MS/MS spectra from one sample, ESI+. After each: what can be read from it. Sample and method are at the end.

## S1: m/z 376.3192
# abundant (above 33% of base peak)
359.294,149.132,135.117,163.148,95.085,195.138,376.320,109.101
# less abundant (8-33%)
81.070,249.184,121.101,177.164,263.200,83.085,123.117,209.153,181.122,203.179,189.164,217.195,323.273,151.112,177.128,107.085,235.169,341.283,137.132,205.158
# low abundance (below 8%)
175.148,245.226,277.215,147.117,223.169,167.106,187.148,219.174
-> The ion is C24H42NO2+. Likely class: Steroids and steroid derivatives. (p = 1.00). Elutes at 5.3 min.
Assigned peaks: 81.070 C6H9+; 83.085 C6H11+; 95.085 C7H11+; 107.085 C8H11+; 109.101 C8H13+; 121.101 C9H13+; 123.117 C9H15+; 135.117 C10H15+; 137.132 C10H17+; 147.117 C11H15+; 149.132 C11H17+; 151.112 C10H15O+; 163.148 C12H19+; 167.106 C10H15O2+; 175.148 C13H19+; 177.128 C12H17O+ loss of C12H25NO; 177.164 C13H21+ loss of C11H21NO2; 181.122 C11H17O2+ loss of C13H25N; 187.148 C14H19+ loss of C10H23NO2; 189.164 C14H21+ loss of C10H21NO2; 195.138 C12H19O2+ loss of C12H23N; 203.179 C15H23+ loss of C9H19NO2; 205.158 C14H21O+ loss of C10H21NO; 209.153 C13H21O2+ loss of C11H21N; 217.195 C16H25+ loss of C8H17NO2; 219.174 C15H23O+ loss of C9H19NO; 223.169 C14H23O2+ loss of C10H19N; 235.169 C15H23O2+ loss of C9H19N; 245.226 C18H29+ loss of C6H13NO2; 249.184 C16H25O2+ loss of C8H17N; 263.200 C17H27O2+ loss of C7H15N; 277.215 C18H29O2+ loss of C6H13N; 323.273 C24H35+ loss of 2 H2O + NH3; 341.283 C24H37O+ loss of H2O + NH3; 359.294 C24H39O2+ loss of NH3; 376.320 C24H42NO2+ (precursor)

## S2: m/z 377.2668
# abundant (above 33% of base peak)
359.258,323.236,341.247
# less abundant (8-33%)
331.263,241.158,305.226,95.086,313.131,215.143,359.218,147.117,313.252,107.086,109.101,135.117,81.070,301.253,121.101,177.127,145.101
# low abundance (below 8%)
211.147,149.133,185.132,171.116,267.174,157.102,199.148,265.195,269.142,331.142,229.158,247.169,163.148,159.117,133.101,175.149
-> The ion is C23H37O4+. (p = 1.00). Elutes at 5.4 min.
Assigned peaks: 81.070 C6H9+; 95.086 C7H11+; 107.086 C8H11+; 109.101 C8H13+; 121.101 C9H13+; 135.117 C10H15+; 145.101 C11H13+; 147.117 C11H15+; 149.133 C11H17+; 157.102 C12H13+; 163.148 C12H19+; 171.116 C13H15+; 177.127 C12H17O+; 185.132 C14H17+ loss of C9H20O4; 199.148 C15H19+ loss of C8H18O4; 215.143 C15H19O+ loss of C8H18O3; 229.158 C16H21O+ loss of C7H16O3; 247.169 C16H23O2+ loss of C7H14O2; 265.195 C20H25+ loss of C3H12O4; 301.253 C21H33O+ loss of C2H4O3; 305.226 C23H29+ loss of H8O4; 313.252 C22H33O+ loss of CH2O2 + H2O; 323.236 C23H31O+ loss of 3 H2O; 331.263 C22H35O2+ loss of CH2O2; 341.247 C23H33O2+ loss of 2 H2O; 359.258 C23H35O3+ loss of H2O

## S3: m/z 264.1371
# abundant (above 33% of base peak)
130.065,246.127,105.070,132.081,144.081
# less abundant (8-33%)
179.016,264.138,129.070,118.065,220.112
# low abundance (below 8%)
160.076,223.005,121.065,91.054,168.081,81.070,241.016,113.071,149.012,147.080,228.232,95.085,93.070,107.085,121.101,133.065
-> The ion is C18H18NO+. Likely class: Indoles and derivatives. (p = 0.99). Elutes at 5.3 min.
Assigned peaks: 81.070 C6H9+ loss of C12H9NO; 91.054 C7H7+ loss of C11H11NO; 105.070 C8H9+ loss of C10H9NO; 118.065 C8H8N+ loss of C10H10O; 121.065 C8H9O+ loss of C10H9N; 129.070 C10H9+ loss of C8H9NO; 130.065 C9H8N+ loss of C9H10O; 132.081 C9H10N+ loss of C9H8O; 144.081 C10H10N+ loss of C8H8O; 160.076 C10H10NO+ loss of C8H8; 168.081 C12H10N+ loss of C6H8O; 220.112 C16H14N+ loss of C2H4O; 246.127 C18H16N+ loss of H2O; 264.138 C18H18NO+ (precursor)

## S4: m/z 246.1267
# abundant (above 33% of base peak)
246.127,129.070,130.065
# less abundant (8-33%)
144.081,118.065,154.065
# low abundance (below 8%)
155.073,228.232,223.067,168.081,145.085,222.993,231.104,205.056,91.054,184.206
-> The ion is C18H16N+. (p = 1.00). Elutes at 5.3 min.
Assigned peaks: 118.065 C8H8N+ loss of C10H8; 129.070 C10H9+ loss of C8H7N; 130.065 C9H8N+ loss of C9H8; 144.081 C10H10N+ loss of C8H6; 154.065 C11H8N+ loss of C7H8; 168.081 C12H10N+ loss of C6H6; 246.127 C18H16N+ (precursor)

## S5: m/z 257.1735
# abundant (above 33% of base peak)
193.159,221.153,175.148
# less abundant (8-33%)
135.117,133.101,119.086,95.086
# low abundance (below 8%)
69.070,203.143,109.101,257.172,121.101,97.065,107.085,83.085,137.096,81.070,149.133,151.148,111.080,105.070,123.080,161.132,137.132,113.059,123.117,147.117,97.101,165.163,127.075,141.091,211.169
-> The ion is C14H25O4+. Likely class: Fatty Acyls. (p = 1.00). Elutes at 5.4 min.
Assigned peaks: 69.070 C5H9+ loss of C9H16O4; 83.085 C6H11+ loss of C8H14O4; 95.086 C7H11+ loss of C7H14O4; 97.065 C6H9O+ loss of C8H16O3; 107.085 C8H11+ loss of C6H14O4; 109.101 C8H13+ loss of C6H12O4; 119.086 C9H11+ loss of C5H14O4; 121.101 C9H13+ loss of C5H12O4; 133.101 C10H13+ loss of C4H12O4; 135.117 C10H15+ loss of C4H10O4; 137.096 C9H13O+ loss of C5H12O3; 175.148 C13H19+ loss of CH6O4; 193.159 C13H21O+ loss of CH2O2 + H2O; 203.143 C14H19O+ loss of 3 H2O; 221.153 C14H21O2+ loss of 2 H2O; 257.172 C14H25O4+ (precursor)

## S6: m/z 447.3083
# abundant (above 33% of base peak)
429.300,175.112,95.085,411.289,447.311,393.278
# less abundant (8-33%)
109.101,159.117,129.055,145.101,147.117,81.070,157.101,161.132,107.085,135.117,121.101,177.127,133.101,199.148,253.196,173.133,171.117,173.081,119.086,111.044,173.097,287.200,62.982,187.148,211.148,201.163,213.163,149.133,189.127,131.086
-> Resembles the [M+H]+ spectrum of a known compound (CC(CCC(=O)O)C1CCC2C3CC(=O)C4CC(=O)CCC4(C)C3CCC12C, m/z 389.2686); the precursor differs by +C3H6O. Likely C27H42O5, observed as [M+H]+. The formula is firmer than the structure. Elutes at 5.3 min.
Assigned peaks: 95.085 C7H11+; 107.085 C8H11+; 119.086 C9H11+; 121.101 C9H13+; 131.086 C10H11+; 133.101 C10H13+; 135.117 C10H15+; 145.101 C11H13+; 147.117 C11H15+; 149.133 C11H17+; 157.101 C12H13+; 159.117 C12H15+; 161.132 C12H17+; 171.117 C13H15+; 173.097 C12H13O+; 173.133 C13H17+; 175.112 C12H15O+; 177.127 C12H17O+; 187.148 C14H19+; 189.127 C13H17O+; 199.148 C15H19+; 211.148 C16H19+; 213.163 C16H21+; 287.200 C19H27O2+ loss of C8H16O3; 393.278 C27H37O2+ loss of 3 H2O; 411.289 C27H39O3+ loss of 2 H2O; 429.300 C27H41O4+ loss of H2O; 447.311 C27H43O5+ (precursor)

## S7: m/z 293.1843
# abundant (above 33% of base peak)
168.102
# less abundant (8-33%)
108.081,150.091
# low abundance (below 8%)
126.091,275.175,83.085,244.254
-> The ion is C16H25N2O3+. (p = 0.98). Elutes at 5.4 min.
Assigned peaks: 108.081 C7H10N+ loss of C9H15NO3; 126.091 C7H12NO+ loss of C9H13NO2; 150.091 C9H12NO+ loss of C7H13NO2; 168.102 C9H14NO2+ loss of C7H11NO

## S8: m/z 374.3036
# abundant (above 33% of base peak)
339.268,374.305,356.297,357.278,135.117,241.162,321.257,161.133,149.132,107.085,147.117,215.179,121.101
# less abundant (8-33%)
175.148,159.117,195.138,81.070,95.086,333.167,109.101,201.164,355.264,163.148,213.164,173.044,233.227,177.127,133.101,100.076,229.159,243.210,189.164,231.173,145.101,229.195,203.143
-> The ion is C24H40NO2+. Likely class: Steroids and steroid derivatives. (p = 0.94). Elutes at 5.2 min.
Chance of each structure: 0.26 CC(CCC(N)=O)C1CCC2C3CC=C4CC(O)CCC4(C)C3CCC12C as [M+H]+; 0.09 CC(CCC(=O)O)C1CCC2C3CCC4CC(N)CCC4(C)C3CC(O)C12C as [M+H-H2O]+; 0.04 CC(CCC(N)=O)C1CCC2C3CC(O)C4CC(O)CCC4(C)C3CCC12C as [M+H-H2O]+ (in silico); 0.61 not listed
Assigned peaks: 81.070 C6H9+; 95.086 C7H11+; 100.076 C5H10NO+; 107.085 C8H11+; 109.101 C8H13+; 121.101 C9H13+; 133.101 C10H13+; 135.117 C10H15+; 145.101 C11H13+; 147.117 C11H15+; 149.132 C11H17+; 159.117 C12H15+; 161.133 C12H17+; 163.148 C12H19+; 175.148 C13H19+ loss of C11H21NO2; 177.127 C12H17O+ loss of C12H23NO; 189.164 C14H21+ loss of C10H19NO2; 195.138 C12H19O2+ loss of C12H21N; 201.164 C15H21+ loss of C9H19NO2; 203.143 C14H19O+ loss of C10H21NO; 213.164 C16H21+ loss of C8H19NO2; 215.179 C16H23+ loss of C8H17NO2; 229.159 C16H21O+ loss of C8H19NO; 229.195 C17H25+ loss of C7H15NO2; 233.227 C17H29+ loss of C7H11NO2; 243.210 C18H27+ loss of C6H13NO2; 321.257 C24H33+ loss of 2 H2O + NH3; 339.268 C24H35O+ loss of H2O + NH3; 357.278 C24H37O2+ loss of NH3; 374.305 C24H40NO2+ (precursor)

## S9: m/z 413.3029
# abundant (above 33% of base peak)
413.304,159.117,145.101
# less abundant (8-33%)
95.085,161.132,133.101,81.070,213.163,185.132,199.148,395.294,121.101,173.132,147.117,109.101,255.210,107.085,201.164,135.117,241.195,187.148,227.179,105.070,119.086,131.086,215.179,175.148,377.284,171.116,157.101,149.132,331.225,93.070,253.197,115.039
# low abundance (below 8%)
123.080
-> Level 3: related to the [M+H-2H2O]+ ion of Latimerol, CC(CCCC(CO)CO)C1CCC2C3C(O)CC4CC(O)CCC4(C)C3CC(O)C12C, with -H4 (-4.0313 Da). Ion formula C27H41O3+. The formula is firmer than the structure. Elutes at 5.3 min.
Assigned peaks: 95.085 C7H11+; 105.070 C8H9+; 107.085 C8H11+; 109.101 C8H13+; 119.086 C9H11+; 121.101 C9H13+; 131.086 C10H11+; 133.101 C10H13+; 135.117 C10H15+; 145.101 C11H13+; 147.117 C11H15+; 149.132 C11H17+; 157.101 C12H13+; 159.117 C12H15+; 161.132 C12H17+; 171.116 C13H15+; 173.132 C13H17+; 175.148 C13H19+; 185.132 C14H17+; 187.148 C14H19+; 199.148 C15H19+; 201.164 C15H21+; 213.163 C16H21+; 215.179 C16H23+ loss of C11H18O3; 227.179 C17H23+ loss of C10H18O3; 241.195 C18H25+ loss of C9H16O3; 255.210 C19H27+ loss of C8H14O3; 377.284 C27H37O+ loss of 2 H2O; 395.294 C27H39O2+ loss of H2O; 413.304 C27H41O3+ (precursor)

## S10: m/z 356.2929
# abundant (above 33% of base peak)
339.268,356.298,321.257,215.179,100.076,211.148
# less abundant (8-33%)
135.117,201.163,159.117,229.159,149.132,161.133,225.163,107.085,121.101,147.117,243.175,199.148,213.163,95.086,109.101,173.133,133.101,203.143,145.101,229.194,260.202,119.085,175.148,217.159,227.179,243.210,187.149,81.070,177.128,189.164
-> No annotation. Elutes at 5.4 min.

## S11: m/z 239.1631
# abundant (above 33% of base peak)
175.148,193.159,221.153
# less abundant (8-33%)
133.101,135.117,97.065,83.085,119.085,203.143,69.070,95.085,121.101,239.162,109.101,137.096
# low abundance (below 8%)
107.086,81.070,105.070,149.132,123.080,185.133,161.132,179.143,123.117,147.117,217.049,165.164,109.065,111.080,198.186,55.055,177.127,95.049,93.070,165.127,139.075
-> Ion C14H23O3+, likely [M+H]+ of C14H22O3; structure open. (p = 0.72). Elutes at 5.5 min.
Assigned peaks: 69.070 C5H9+ loss of C9H14O3; 81.070 C6H9+ loss of C8H14O3; 83.085 C6H11+ loss of C8H12O3; 95.085 C7H11+ loss of C7H12O3; 97.065 C6H9O+ loss of C8H14O2; 105.070 C8H9+ loss of C6H14O3; 107.086 C8H11+ loss of C6H12O3; 109.101 C8H13+ loss of C6H10O3; 119.085 C9H11+ loss of C5H12O3; 121.101 C9H13+ loss of C5H10O3; 123.080 C8H11O+ loss of C6H12O2; 133.101 C10H13+ loss of C4H10O3; 135.117 C10H15+ loss of C4H8O3; 137.096 C9H13O+ loss of C5H10O2; 149.132 C11H17+ loss of C3H6O3; 161.132 C12H17+ loss of C2H6O3; 175.148 C13H19+ loss of CH2O2 + H2O; 179.143 C12H19O+ loss of C2H4O2; 185.133 C14H17+ loss of 3 H2O; 193.159 C13H21O+ loss of CH2O2; 203.143 C14H19O+ loss of 2 H2O; 221.153 C14H21O2+ loss of H2O; 239.162 C14H23O3+ (precursor)

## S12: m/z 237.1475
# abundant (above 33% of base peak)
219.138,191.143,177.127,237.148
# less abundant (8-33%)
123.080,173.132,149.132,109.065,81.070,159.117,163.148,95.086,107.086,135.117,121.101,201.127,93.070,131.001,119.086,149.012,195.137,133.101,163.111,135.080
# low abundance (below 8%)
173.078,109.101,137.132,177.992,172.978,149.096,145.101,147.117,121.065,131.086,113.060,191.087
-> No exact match. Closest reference: Terrecyclic Acid, C=C1C(=O)CC2C3CCC(C(=O)O)C12CC3(C)C ([M+H]+ 249.1485), shifted by -12.0000 (-C). Likely C14H20O3, observed as [M+H]+. Treat the relationship as a lead only. Elutes at 5.3 min.
Assigned peaks: 81.070 C6H9+ loss of C8H12O3; 93.070 C7H9+ loss of C7H12O3; 95.086 C7H11+ loss of C7H10O3; 107.086 C8H11+ loss of C6H10O3; 109.065 C7H9O+ loss of C7H12O2; 109.101 C8H13+ loss of C6H8O3; 119.086 C9H11+ loss of C5H10O3; 121.065 C8H9O+ loss of C6H12O2; 121.101 C9H13+ loss of C5H8O3; 123.080 C8H11O+ loss of C6H10O2; 131.086 C10H11+ loss of C4H10O3; 133.101 C10H13+ loss of C4H8O3; 135.080 C9H11O+ loss of C5H10O2; 135.117 C10H15+ loss of C4H6O3; 145.101 C11H13+ loss of C3H8O3; 147.117 C11H15+ loss of C3H6O3; 149.096 C10H13O+ loss of C4H8O2; 149.132 C11H17+ loss of C3H4O3; 159.117 C12H15+ loss of C2H6O3; 163.111 C11H15O+ loss of C3H6O2; 163.148 C12H19+ loss of C2H2O3; 173.132 C13H17+ loss of CH2O2 + H2O; 177.127 C12H17O+ loss of C2H4O2; 191.143 C13H19O+ loss of CH2O2; 195.137 C12H19O2+ loss of C2H2O; 201.127 C14H17O+ loss of 2 H2O; 219.138 C14H19O2+ loss of H2O; 237.148 C14H21O3+ (precursor)

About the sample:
Sample origin: Felis chaus
Instrument: Q Exactive
Extract: 50% methanol
Material: feces
Method: LC-MS/MS, Q Exactive, DDA
Title: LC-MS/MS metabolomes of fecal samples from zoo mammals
